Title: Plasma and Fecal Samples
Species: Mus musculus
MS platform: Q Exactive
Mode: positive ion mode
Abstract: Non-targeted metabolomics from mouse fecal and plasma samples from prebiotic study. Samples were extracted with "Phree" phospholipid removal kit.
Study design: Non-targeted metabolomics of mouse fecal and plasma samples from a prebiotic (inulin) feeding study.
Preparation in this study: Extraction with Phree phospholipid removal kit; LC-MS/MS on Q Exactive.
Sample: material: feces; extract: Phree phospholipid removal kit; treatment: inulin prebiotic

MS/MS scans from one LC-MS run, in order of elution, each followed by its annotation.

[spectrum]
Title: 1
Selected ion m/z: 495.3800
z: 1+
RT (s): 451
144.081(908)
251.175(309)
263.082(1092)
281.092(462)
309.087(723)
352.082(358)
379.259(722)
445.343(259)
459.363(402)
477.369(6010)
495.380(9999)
Best ion formula, uncertain: C28H51N2O5+.
Annotated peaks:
495.380 = C28H51N2O5+ precursor
477.369 = C28H49N2O4+ (loss of H2O)
445.343 = C27H45N2O3+ (loss of CH6O2)
379.259 = C21H35N2O4+
251.175 = C14H23N2O2+
144.081 = C10H10N+

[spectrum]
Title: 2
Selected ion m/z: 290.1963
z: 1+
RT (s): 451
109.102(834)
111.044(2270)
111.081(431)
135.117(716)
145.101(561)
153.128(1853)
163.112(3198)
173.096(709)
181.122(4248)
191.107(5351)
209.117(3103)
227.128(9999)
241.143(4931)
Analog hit: 4-Oxododecanedioic acid | O=C(O)CCCCCCCC(=O)CCC(=O)O | [M+NH4]+ | delta +28.0313 | +C2H4. Likely C14H24O5, observed as [M+NH4]+. The formula is firmer than the structure.
Annotated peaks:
227.128 = C12H19O4+ (loss of C2H9NO)
209.117 = C12H17O3+ (loss of C2H11NO2)
191.107 = C12H15O2+ (loss of C2H13NO3)
181.122 = C11H17O2+
173.096 = C12H13O+
163.112 = C11H15O+
153.128 = C10H17O+
145.101 = C11H13+
135.117 = C10H15+
111.081 = C7H11O+
111.044 = C6H7O2+
109.102 = C8H13+

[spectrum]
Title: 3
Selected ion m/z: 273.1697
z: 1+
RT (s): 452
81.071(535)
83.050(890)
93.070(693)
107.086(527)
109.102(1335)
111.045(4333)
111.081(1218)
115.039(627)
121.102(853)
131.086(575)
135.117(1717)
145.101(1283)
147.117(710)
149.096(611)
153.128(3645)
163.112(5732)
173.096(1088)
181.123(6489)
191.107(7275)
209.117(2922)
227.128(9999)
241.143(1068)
Likely formula C14H24O5 ([M+H]+, ion C14H25O5+).
Annotated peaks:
241.143 = C13H21O4+ (loss of CH4O)
227.128 = C12H19O4+ (loss of C2H6O)
209.117 = C12H17O3+ (loss of C2H8O2)
191.107 = C12H15O2+ (loss of C2H10O3)
181.123 = C11H17O2+ (loss of C3H8O3)
173.096 = C12H13O+
163.112 = C11H15O+
153.128 = C10H17O+
149.096 = C10H13O+
147.117 = C11H15+
145.101 = C11H13+
135.117 = C10H15+
131.086 = C10H11+
121.102 = C9H13+
115.039 = C5H7O3+
111.081 = C7H11O+
111.045 = C6H7O2+
109.102 = C8H13+
107.086 = C8H11+
93.070 = C7H9+
83.050 = C5H7O+
81.071 = C6H9+

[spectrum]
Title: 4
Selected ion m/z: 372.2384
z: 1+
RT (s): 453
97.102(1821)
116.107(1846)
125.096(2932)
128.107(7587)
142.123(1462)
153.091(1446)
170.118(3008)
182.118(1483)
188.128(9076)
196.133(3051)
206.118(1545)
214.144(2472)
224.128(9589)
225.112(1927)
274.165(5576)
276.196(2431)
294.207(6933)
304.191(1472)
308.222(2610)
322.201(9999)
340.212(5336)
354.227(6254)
Likely formula C19H33NO6 ([M+H]+, ion C19H34NO6+).
Annotated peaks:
354.227 = C19H32NO5+ (loss of H2O)
340.212 = C18H30NO5+ (loss of CH4O)
322.201 = C18H28NO4+ (loss of CH6O2)
308.222 = C18H30NO3+ (loss of CH2O2 + H2O)
304.191 = C18H26NO3+ (loss of CH8O3)
294.207 = C17H28NO3+ (loss of C2H6O3)
276.196 = C17H26NO2+ (loss of C2H8O4)
274.165 = C13H24NO5+ (loss of C6H10O)
225.112 = C12H17O4+
224.128 = C12H18NO3+
214.144 = C11H20NO3+
196.133 = C11H18NO2+
188.128 = C9H18NO3+
182.118 = C10H16NO2+
170.118 = C9H16NO2+
153.091 = C9H13O2+
142.123 = C8H16NO+
128.107 = C7H14NO+
125.096 = C8H13O+
116.107 = C6H14NO+
97.102 = C7H13+

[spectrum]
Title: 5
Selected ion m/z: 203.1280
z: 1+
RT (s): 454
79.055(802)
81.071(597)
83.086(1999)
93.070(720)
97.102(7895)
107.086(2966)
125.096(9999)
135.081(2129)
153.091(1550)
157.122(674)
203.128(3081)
The ion is C10H19O4+. Possibly formed in the source.
Annotated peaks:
203.128 = C10H19O4+ precursor
157.122 = C9H17O2+ (loss of CH2O2)
153.091 = C9H13O2+ (loss of CH6O2)
135.081 = C9H11O+ (loss of CH8O3)
125.096 = C8H13O+ (loss of C2H6O3)
107.086 = C8H11+ (loss of C2H8O4)
97.102 = C7H13+
93.070 = C7H9+
83.086 = C6H11+
81.071 = C6H9+
79.055 = C6H7+

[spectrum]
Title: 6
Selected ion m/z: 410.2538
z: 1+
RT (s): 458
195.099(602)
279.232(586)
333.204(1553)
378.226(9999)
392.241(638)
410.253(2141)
No confident match or formula.

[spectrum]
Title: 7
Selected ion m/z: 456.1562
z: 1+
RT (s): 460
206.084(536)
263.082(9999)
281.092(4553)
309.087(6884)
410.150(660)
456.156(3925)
Likely formula C26H21N3O5 ([M+H]+, ion C26H22N3O5+).
Annotated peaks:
456.156 = C26H22N3O5+ precursor
410.150 = C25H20N3O3+ (loss of CH2O2)
309.087 = C17H13N2O4+
281.092 = C16H13N2O3+
263.082 = C16H11N2O2+
Candidates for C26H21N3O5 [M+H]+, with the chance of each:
0.20 O=C(NC(Cc1ccccc1)C(=O)O)c1cc2c([nH]c3ccccc32)c(-c2ccc(CO)o2)n1 (in silico)
0.80 other

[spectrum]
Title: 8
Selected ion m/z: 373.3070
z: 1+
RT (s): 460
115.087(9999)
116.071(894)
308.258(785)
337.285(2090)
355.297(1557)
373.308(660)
Likely formula C20H40N2O4 ([M+H]+, ion C20H41N2O4+).
Annotated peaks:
373.308 = C20H41N2O4+ precursor
355.297 = C20H39N2O3+ (loss of H2O)
337.285 = C20H37N2O2+ (loss of 2 H2O)
308.258 = C19H34NO2+ (loss of CH7NO2)
116.071 = C5H10NO2+
115.087 = C5H11N2O+

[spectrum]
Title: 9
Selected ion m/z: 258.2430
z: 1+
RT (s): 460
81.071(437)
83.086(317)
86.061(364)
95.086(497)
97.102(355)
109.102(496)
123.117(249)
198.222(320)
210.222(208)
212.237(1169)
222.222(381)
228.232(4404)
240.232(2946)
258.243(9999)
Likely formula C15H31NO2 ([M+H]+, ion C15H32NO2+).
Annotated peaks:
258.243 = C15H32NO2+ precursor
240.232 = C15H30NO+ (loss of H2O)
228.232 = C14H30NO+ (loss of CH2O)
222.222 = C15H28N+ (loss of 2 H2O)
212.237 = C14H30N+ (loss of CH2O2)
210.222 = C14H28N+ (loss of CH4O2)
198.222 = C13H28N+ (loss of C2H4O2)
123.117 = C9H15+
109.102 = C8H13+
97.102 = C7H13+
95.086 = C7H11+
86.061 = C4H8NO+
83.086 = C6H11+
81.071 = C6H9+

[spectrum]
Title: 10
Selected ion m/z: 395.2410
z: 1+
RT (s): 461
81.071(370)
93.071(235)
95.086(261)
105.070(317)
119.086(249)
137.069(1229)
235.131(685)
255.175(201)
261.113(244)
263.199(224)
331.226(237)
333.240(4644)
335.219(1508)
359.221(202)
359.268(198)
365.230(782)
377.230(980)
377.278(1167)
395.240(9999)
Likely formula C20H36O6 ([M+Na]+, ion C20H36NaO6+).
Annotated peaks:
395.240 = C20H36NaO6+ precursor
377.230 = C20H34NaO5+ (loss of H2O)
365.230 = C19H34NaO5+ (loss of CH2O)
335.219 = C18H32NaO4+ (loss of C2H4O2)
333.240 = C19H34NaO3+ (loss of CH2O3)
331.226 = C19H32NaO3+ (loss of CH2O2 + H2O)
263.199 = C15H28NaO2+
255.175 = C18H23O+
235.131 = C12H20NaO3+
119.086 = C9H11+
105.070 = C8H9+
95.086 = C7H11+
93.071 = C7H9+
81.071 = C6H9+

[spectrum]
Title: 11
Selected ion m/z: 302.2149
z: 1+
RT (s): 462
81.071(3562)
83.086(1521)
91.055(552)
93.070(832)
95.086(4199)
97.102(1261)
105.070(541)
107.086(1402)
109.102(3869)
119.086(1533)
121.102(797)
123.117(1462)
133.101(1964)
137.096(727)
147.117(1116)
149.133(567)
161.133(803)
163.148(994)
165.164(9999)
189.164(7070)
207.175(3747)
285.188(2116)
Best ion formula, uncertain: C16H32NO2S+.
Annotated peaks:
285.188 = C16H29O2S+ (loss of NH3)
207.175 = C14H23O+ (loss of C2H9NOS)
189.164 = C14H21+
165.164 = C12H21+
163.148 = C12H19+
161.133 = C12H17+
149.133 = C11H17+
147.117 = C11H15+
137.096 = C9H13O+
133.101 = C10H13+
123.117 = C9H15+
121.102 = C9H13+
119.086 = C9H11+
109.102 = C8H13+
107.086 = C8H11+
105.070 = C8H9+
97.102 = C7H13+
95.086 = C7H11+
93.070 = C7H9+
91.055 = C7H7+
83.086 = C6H11+
81.071 = C6H9+

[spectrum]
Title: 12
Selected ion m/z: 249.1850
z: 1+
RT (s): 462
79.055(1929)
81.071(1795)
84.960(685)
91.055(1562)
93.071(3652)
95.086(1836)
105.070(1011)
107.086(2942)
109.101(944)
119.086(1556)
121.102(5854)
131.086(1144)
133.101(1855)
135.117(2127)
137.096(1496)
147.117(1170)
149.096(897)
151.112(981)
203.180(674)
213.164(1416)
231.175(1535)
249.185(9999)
The ion is C16H25O2+.
Annotated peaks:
249.185 = C16H25O2+ precursor
231.175 = C16H23O+ (loss of H2O)
213.164 = C16H21+ (loss of 2 H2O)
203.180 = C15H23+ (loss of CH2O2)
151.112 = C10H15O+ (loss of C6H10O)
149.096 = C10H13O+
147.117 = C11H15+
137.096 = C9H13O+
135.117 = C10H15+
133.101 = C10H13+
131.086 = C10H11+
121.102 = C9H13+
119.086 = C9H11+
109.101 = C8H13+
107.086 = C8H11+
105.070 = C8H9+
95.086 = C7H11+
93.071 = C7H9+
91.055 = C7H7+
81.071 = C6H9+
79.055 = C6H7+

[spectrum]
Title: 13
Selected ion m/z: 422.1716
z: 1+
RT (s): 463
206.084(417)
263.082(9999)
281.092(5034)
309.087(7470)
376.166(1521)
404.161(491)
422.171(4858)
Likely formula C23H23N3O5 ([M+H]+, ion C23H24N3O5+).
Annotated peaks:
422.171 = C23H24N3O5+ precursor
404.161 = C23H22N3O4+ (loss of H2O)
376.166 = C22H22N3O3+ (loss of CH2O2)
309.087 = C17H13N2O4+
281.092 = C16H13N2O3+
263.082 = C16H11N2O2+
Candidates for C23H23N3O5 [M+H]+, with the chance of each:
0.11 CC(C)CC(NC(=O)c1cc2c([nH]c3ccccc32)c(-c2ccc(CO)o2)n1)C(=O)O (in silico)
0.08 CCC(C)C(NC(=O)c1cc2c([nH]c3ccccc32)c(-c2ccc(CO)o2)n1)C(=O)O (in silico)
0.81 other

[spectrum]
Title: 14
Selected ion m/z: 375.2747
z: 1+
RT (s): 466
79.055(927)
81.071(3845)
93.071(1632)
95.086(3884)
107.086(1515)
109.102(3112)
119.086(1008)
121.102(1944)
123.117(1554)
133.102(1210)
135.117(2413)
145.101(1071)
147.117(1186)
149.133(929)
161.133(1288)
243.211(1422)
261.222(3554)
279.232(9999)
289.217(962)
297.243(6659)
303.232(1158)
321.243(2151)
Likely formula C20H38O6 ([M+H]+, ion C20H39O6+).
Annotated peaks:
321.243 = C20H33O3+ (loss of 3 H2O)
303.232 = C20H31O2+ (loss of H8O4)
297.243 = C18H33O3+ (loss of C2H6O3)
289.217 = C19H29O2+ (loss of CH10O4)
279.232 = C18H31O2+ (loss of C2H8O4)
261.222 = C18H29O+
243.211 = C18H27+
161.133 = C12H17+
149.133 = C11H17+
147.117 = C11H15+
145.101 = C11H13+
135.117 = C10H15+
133.102 = C10H13+
123.117 = C9H15+
121.102 = C9H13+
119.086 = C9H11+
109.102 = C8H13+
107.086 = C8H11+
95.086 = C7H11+
93.071 = C7H9+
81.071 = C6H9+
79.055 = C6H7+

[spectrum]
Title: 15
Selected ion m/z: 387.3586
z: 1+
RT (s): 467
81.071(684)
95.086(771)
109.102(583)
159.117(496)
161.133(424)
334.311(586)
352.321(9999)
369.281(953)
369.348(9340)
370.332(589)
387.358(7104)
Likely formula C22H46N2O3 ([M+H]+, ion C22H47N2O3+).
Annotated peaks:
387.358 = C22H47N2O3+ precursor
370.332 = C22H44NO3+ (loss of NH3)
369.348 = C22H45N2O2+ (loss of H2O)
352.321 = C22H42NO2+ (loss of H2O + NH3)
334.311 = C22H40NO+ (loss of 2 H2O + NH3)
161.133 = C12H17+
159.117 = C12H15+
109.102 = C8H13+
95.086 = C7H11+
81.071 = C6H9+
Candidates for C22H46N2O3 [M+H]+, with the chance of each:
0.10 CCCCCCCCC(O)C(O)CCCCCCCC(=O)NCCCCN (in silico)
0.90 other

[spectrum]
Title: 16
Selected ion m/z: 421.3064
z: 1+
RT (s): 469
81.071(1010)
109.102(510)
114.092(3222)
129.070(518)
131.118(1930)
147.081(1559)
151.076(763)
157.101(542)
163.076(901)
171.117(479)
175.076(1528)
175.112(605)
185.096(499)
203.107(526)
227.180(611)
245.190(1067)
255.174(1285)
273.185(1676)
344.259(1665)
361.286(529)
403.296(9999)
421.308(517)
Likely formula C24H40N2O4 ([M+H]+, ion C24H41N2O4+).
Annotated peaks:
421.308 = C24H41N2O4+ precursor
403.296 = C24H39N2O3+ (loss of H2O)
361.286 = C22H37N2O2+ (loss of C2H4O2)
344.259 = C22H34NO2+ (loss of C2H7NO2)
273.185 = C18H25O2+
245.190 = C17H25O+
227.180 = C17H23+
203.107 = C13H15O2+
185.096 = C13H13O+
175.112 = C12H15O+
175.076 = C11H11O2+
171.117 = C13H15+
163.076 = C10H11O2+
151.076 = C9H11O2+
147.081 = C10H11O+
131.118 = C6H15N2O+
129.070 = C10H9+
114.092 = C6H12NO+
109.102 = C8H13+
81.071 = C6H9+

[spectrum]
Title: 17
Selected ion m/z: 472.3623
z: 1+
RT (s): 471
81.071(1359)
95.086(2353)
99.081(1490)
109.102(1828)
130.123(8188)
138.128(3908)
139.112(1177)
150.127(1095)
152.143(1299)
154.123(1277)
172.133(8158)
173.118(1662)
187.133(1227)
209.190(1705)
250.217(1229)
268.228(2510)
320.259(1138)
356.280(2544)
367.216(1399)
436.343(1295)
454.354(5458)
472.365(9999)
Level 4: C26H49NO6 | [M+H]+.
Annotated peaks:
472.365 = C26H50NO6+ precursor
454.354 = C26H48NO5+ (loss of H2O)
436.343 = C26H46NO4+ (loss of 2 H2O)
356.280 = C20H38NO4+
268.228 = C16H30NO2+
250.217 = C16H28NO+
209.190 = C14H25O+
187.133 = C10H19O3+
173.118 = C9H17O3+
172.133 = C9H18NO2+
154.123 = C9H16NO+
152.143 = C10H18N+
150.127 = C10H16N+
139.112 = C9H15O+
138.128 = C9H16N+
130.123 = C7H16NO+
109.102 = C8H13+
99.081 = C6H11O+
95.086 = C7H11+
81.071 = C6H9+

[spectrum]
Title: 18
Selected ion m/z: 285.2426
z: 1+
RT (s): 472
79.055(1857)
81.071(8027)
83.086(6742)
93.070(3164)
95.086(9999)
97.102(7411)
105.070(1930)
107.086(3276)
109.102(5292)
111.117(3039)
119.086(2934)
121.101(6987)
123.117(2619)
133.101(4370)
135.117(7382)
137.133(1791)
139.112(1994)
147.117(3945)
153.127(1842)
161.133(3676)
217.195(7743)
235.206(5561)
The ion is C17H33O3+.
Annotated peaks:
235.206 = C16H27O+ (loss of CH6O2)
217.195 = C16H25+ (loss of CH8O3)
153.127 = C10H17O+
147.117 = C11H15+
139.112 = C9H15O+
137.133 = C10H17+
135.117 = C10H15+
133.101 = C10H13+
123.117 = C9H15+
121.101 = C9H13+
119.086 = C9H11+
111.117 = C8H15+
109.102 = C8H13+
107.086 = C8H11+
105.070 = C8H9+
97.102 = C7H13+
95.086 = C7H11+
93.070 = C7H9+
83.086 = C6H11+
81.071 = C6H9+
79.055 = C6H7+

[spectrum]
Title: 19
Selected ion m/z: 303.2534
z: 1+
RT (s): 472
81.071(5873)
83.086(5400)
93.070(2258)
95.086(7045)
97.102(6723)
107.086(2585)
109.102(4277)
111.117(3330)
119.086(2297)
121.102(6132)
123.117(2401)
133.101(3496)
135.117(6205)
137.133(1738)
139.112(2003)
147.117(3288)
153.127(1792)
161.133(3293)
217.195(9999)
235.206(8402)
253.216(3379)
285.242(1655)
Likely formula C17H34O4 ([M+H]+, ion C17H35O4+).
Annotated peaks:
285.242 = C17H33O3+ (loss of H2O)
253.216 = C16H29O2+ (loss of CH6O2)
235.206 = C16H27O+ (loss of CH8O3)
217.195 = C16H25+ (loss of CH10O4)
161.133 = C12H17+
153.127 = C10H17O+
147.117 = C11H15+
139.112 = C9H15O+
137.133 = C10H17+
135.117 = C10H15+
133.101 = C10H13+
123.117 = C9H15+
121.102 = C9H13+
119.086 = C9H11+
111.117 = C8H15+
109.102 = C8H13+
107.086 = C8H11+
97.102 = C7H13+
95.086 = C7H11+
93.070 = C7H9+
83.086 = C6H11+
81.071 = C6H9+
Candidates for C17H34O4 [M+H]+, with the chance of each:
0.28 methyl 10,16-dihydroxyhexadecanoate, COC(=O)CCCCCCCCC(O)CCCCCCO
0.14 methyl 9,16-dihydroxyhexadecanoate, COC(=O)CCCCCCCC(O)CCCCCCCO
0.04 methyl 7,16-dihydroxyhexadecanoate, COC(=O)CCCCCC(O)CCCCCCCCCO
0.03 methyl 8,16-dihydroxyhexadecanoate, COC(=O)CCCCCCC(O)CCCCCCCCO
0.51 other

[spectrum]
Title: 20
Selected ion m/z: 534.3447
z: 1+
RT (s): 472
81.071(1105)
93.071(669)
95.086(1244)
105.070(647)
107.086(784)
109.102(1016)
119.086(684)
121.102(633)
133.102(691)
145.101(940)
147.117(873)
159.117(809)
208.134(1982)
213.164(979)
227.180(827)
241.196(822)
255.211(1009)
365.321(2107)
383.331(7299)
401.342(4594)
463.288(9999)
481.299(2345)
Likely formula C27H48O7S ([M+NH4]+, ion C27H52NO7S+). Likely class: Steroids and steroid derivatives.
Annotated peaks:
481.299 = C27H45O5S+ (loss of 2 H2O + NH3)
463.288 = C27H43O4S+ (loss of H9NO3)
255.211 = C19H27+
241.196 = C18H25+
227.180 = C17H23+
213.164 = C16H21+
208.134 = C12H18NO2+
159.117 = C12H15+
147.117 = C11H15+
145.101 = C11H13+
133.102 = C10H13+
121.102 = C9H13+
119.086 = C9H11+
109.102 = C8H13+
107.086 = C8H11+
105.070 = C8H9+
95.086 = C7H11+
93.071 = C7H9+
81.071 = C6H9+
Candidates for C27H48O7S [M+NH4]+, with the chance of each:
0.13 CC(CCCC(C)C1CCC2C3C(O)CC4CC(O)CCC4(C)C3CC(O)C12C)COS(=O)(=O)O (in silico)
0.87 other
